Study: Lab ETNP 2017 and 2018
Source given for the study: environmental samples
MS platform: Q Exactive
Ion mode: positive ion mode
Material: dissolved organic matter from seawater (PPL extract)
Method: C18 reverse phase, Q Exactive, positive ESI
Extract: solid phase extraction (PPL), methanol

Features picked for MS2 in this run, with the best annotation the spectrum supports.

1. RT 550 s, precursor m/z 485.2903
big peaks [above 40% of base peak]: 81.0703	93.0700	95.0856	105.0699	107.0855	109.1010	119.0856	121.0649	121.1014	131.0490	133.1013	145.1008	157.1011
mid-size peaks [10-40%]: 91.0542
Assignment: Peaks explained: 119.0856 C9H11+, 105.0699 C8H9+, 95.0856 C7H11+, 93.0700 C7H9+. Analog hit: Bufarenogin | CC12CCC(O)CC1CCC1C2C(=O)C(O)C2(C)C(c3ccc(=O)oc3)CCC12O | [M+H]+ | delta +68.0626 | +C5H8. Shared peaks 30, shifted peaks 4. Ion C29H41O6+, neutral C29H40O6. The scaffold is a hypothesis.

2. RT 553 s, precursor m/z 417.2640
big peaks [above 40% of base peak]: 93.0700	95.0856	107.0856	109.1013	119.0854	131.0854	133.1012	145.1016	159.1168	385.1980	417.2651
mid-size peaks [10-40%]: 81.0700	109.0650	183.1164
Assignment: Ion formula C25H37O5+; adduct and structure open.

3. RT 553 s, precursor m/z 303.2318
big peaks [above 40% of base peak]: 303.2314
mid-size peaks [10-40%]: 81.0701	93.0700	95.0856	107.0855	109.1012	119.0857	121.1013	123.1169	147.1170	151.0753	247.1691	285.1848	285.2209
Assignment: Fragments: 247.1691 C16H23O2+, 151.0753 C9H11O2+, 123.1169 C9H15+, 107.0855 C8H11+, 95.0856 C7H11+, 81.0701 C6H9+. Ion formula C20H31O2+; adduct and structure open.

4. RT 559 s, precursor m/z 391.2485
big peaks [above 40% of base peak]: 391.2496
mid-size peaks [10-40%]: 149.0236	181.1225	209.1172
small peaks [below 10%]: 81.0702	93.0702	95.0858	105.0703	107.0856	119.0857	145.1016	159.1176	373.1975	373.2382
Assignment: Ion formula C23H35O5+; adduct and structure open.

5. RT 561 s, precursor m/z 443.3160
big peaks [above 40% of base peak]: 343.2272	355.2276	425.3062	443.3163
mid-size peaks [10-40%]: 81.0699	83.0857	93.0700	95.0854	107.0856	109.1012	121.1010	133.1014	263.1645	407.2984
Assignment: Ion formula C28H43O4+; adduct and structure open.

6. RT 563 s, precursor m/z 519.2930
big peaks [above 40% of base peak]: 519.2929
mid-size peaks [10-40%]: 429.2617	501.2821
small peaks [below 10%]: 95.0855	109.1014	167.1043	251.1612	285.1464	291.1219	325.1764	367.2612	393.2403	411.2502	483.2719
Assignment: Likely formula C27H44O8 ([M+Na]+, ion C27H44NaO8+).

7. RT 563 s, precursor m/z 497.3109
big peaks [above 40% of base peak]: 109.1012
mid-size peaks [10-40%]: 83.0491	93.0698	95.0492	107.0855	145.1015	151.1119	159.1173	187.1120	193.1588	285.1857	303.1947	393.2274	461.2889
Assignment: Unknown.

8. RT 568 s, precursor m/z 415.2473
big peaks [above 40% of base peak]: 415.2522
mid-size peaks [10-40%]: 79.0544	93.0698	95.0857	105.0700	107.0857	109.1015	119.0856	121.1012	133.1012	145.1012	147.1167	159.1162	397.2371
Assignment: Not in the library, but it fragments like Bufalin (CC12CCC(O)CC1CCC1C2CCC2(C)C(c3ccc(=O)oc3)CCC12O) offset by +27.9949 = +CO. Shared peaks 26, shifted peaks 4. That gives C25H34O5 ([M+H]+). The scaffold is a hypothesis.

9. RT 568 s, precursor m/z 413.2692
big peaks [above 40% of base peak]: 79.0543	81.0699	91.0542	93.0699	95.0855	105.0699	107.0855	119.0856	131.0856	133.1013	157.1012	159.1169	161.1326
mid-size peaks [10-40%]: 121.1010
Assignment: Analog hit: Bufalin | CC12CCC(O)CC1CCC1C2CCC2(C)C(c3ccc(=O)oc3)CCC12O | [M+H]+ | delta +26.0157 | +C2H2. (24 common, 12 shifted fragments) That gives C26H36O4 ([M+H]+). Likely change: C2H2 more (two carbons and a double bond). The scaffold is a hypothesis.

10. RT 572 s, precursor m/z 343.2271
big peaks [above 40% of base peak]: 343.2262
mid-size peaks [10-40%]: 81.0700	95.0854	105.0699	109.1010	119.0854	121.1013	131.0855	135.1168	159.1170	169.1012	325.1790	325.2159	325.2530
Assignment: Fragments: 325.2159 C22H29O2+, 95.0854 C7H11+. Ion formula C22H31O3+; adduct and structure open.
Structure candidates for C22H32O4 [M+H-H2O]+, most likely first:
45% Iloprost, CC#CCC(C)C(O)C=CC1C(O)CC2CC(=CCCCC(=O)O)CC21
55% none of these

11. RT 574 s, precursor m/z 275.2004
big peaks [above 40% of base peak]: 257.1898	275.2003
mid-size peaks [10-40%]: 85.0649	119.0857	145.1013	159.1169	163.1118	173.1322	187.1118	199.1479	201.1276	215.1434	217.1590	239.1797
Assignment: Likely formula C18H26O2 ([M+H]+, ion C18H27O2+).
Structure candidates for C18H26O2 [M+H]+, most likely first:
41% Nandrolone, CC12CCC3C4CCC(=O)C=C4CCC3C1CCC2O
59% none of these

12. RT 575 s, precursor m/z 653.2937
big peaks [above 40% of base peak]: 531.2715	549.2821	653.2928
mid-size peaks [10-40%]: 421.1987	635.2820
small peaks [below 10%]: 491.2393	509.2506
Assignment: Fragment formulas: 635.2820 C34H44NaO10+, 549.2821 C31H42NaO7+, 531.2715 C31H40NaO6+, 491.2393 C28H36NaO6+, 421.1987 C24H30NaO5+. Likely formula C34H46O11 ([M+Na]+, ion C34H46NaO11+).

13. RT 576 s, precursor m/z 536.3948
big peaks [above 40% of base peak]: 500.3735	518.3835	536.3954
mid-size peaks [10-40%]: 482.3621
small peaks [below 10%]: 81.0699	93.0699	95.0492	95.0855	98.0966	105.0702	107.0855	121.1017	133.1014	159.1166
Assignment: Fragment formulas: 518.3835 C31H52NO5+, 500.3735 C31H50NO4+, 482.3621 C31H48NO3+, 159.1166 C12H15+, 98.0966 C6H12N+, 95.0855 C7H11+. Ion formula C31H54NO6+; adduct and structure open.

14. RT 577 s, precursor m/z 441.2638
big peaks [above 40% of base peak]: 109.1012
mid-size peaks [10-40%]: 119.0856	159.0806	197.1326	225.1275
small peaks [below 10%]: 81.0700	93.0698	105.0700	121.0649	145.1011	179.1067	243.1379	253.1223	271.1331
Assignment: Ion formula probably C27H37O5+.

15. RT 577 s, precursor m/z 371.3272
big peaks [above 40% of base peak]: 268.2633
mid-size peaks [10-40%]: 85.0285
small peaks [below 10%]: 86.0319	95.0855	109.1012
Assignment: Main product ions: 268.2633 C17H34NO+, 85.0285 C4H5O2+. Ion formula C21H43N2O3+; adduct and structure open.

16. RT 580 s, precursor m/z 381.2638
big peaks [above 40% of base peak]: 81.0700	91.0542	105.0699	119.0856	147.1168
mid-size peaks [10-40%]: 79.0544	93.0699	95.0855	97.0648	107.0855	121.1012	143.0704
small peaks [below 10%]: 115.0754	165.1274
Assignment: Peaks explained: 147.1168 C11H15+, 105.0699 C8H9+, 91.0542 C7H7+, 81.0700 C6H9+. Likely formula C22H36O5 ([M+H]+, ion C22H37O5+).

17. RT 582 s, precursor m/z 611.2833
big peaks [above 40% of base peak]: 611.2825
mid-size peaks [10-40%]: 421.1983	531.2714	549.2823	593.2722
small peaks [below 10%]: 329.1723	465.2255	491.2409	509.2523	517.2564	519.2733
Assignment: Main product ions: 593.2722 C32H42NaO9+, 549.2823 C31H42NaO7+, 531.2714 C31H40NaO6+. Likely formula C32H44O10 ([M+Na]+, ion C32H44NaO10+). Likely class: Macrolides and analogues.

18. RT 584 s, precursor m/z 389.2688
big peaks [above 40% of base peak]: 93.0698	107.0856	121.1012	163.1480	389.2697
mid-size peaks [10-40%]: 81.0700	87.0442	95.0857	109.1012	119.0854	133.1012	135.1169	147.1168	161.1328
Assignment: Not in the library, but it fragments like Bufalin (CC12CCC(O)CC1CCC1C2CCC2(C)C(c3ccc(=O)oc3)CCC12O) offset by +2.0157 = +H2. 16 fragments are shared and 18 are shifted. That gives C24H36O4 ([M+H]+). Suggests two more hydrogens (a reduced form). The link is tentative.

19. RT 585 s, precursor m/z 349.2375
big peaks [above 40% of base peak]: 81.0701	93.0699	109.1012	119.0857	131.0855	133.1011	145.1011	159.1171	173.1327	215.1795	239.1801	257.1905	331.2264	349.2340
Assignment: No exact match. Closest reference: 4-hydroxy-6-[2-(2-methyl-1,2,4a,5,6,7,8,8a-octahydronaphthalen-1-yl)ethyl]oxan-2-one, CC1C=CC2CCCCC2C1CCC1CC(O)CC(=O)O1 ([M+H]+ 293.2111), shifted by +56.0262 (+C3H4O). 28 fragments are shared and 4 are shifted. Ion C21H33O4+, neutral C21H32O4. Treat the relationship as a lead only.

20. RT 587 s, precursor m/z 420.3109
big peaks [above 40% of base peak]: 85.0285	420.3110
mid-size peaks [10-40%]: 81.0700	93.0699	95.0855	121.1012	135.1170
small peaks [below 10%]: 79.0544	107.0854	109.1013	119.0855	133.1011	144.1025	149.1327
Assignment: Ion formula C25H42NO4+; adduct and structure open. Likely class: Fatty Acyls.

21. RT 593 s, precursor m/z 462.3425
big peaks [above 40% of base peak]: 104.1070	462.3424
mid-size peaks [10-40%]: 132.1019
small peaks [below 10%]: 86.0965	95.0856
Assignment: Ion formula C24H48NO7+; adduct and structure open.

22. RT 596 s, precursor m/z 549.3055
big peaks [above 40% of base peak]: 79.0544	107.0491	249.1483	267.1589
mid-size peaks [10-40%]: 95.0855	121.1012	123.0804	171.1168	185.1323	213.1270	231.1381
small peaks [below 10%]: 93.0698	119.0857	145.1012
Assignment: Likely formula C30H44O9 ([M+H]+, ion C30H45O9+).

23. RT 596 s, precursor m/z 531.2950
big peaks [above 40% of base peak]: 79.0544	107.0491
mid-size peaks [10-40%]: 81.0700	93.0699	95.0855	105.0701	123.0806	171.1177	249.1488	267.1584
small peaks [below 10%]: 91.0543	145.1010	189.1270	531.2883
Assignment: Ion formula C30H43O8+; adduct and structure open.

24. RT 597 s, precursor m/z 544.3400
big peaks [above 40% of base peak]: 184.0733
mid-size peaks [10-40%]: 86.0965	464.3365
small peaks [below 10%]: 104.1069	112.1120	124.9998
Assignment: Peaks explained: 184.0733 C5H15NO4P+, 86.0965 C5H12N+. Level 3: LPC 20:4 | C28H50NO7P | [M+H]+.

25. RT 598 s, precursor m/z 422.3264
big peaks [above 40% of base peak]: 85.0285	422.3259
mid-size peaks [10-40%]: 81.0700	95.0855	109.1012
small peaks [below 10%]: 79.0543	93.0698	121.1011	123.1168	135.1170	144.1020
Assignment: Ion formula C25H44NO4+; adduct and structure open. Likely class: Fatty Acyls.

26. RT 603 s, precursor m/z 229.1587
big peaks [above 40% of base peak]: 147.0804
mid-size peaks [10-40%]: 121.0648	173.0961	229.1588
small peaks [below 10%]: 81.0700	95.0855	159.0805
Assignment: Ion formula C16H21O+; adduct and structure open.

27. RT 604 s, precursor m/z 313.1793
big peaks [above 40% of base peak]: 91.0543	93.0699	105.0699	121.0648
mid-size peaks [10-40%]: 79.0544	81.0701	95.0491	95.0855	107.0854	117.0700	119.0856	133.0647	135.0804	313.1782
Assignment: Peaks explained: 121.0648 C8H9O+, 105.0699 C8H9+. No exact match. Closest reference: Plomestane, C#CCC12CCC(=O)C=C1CCC1C3CCC(=O)C3(C)CCC12 ([M+H]+ 311.2006), shifted by +1.9793 (+O -CH2). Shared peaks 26, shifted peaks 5. Ion C20H25O3+, neutral C20H24O3. The scaffold is a hypothesis.

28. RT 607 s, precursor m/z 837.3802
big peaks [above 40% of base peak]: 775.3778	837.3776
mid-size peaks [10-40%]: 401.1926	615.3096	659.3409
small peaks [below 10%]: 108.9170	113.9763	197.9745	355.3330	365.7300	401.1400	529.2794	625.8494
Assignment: Unknown.

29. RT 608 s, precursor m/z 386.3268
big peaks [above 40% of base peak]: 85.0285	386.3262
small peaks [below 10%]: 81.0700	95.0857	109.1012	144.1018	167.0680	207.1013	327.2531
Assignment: Lipid: CAR 15:0 (C22H43NO4, [M+H]+). Branching and the place of the chain on the backbone are not determined.

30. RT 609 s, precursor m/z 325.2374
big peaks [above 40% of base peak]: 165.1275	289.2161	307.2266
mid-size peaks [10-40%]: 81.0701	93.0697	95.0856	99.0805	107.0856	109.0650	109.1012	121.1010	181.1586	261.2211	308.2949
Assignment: Main product ions: 307.2266 C19H31O3+, 289.2161 C19H29O2+. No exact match. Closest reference: FA 18:2;O ([M+H]+ 297.2424), shifted by +27.9949 (+CO). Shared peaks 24, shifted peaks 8. Likely C19H32O4, observed as [M+H]+. The formula is firmer than the structure.
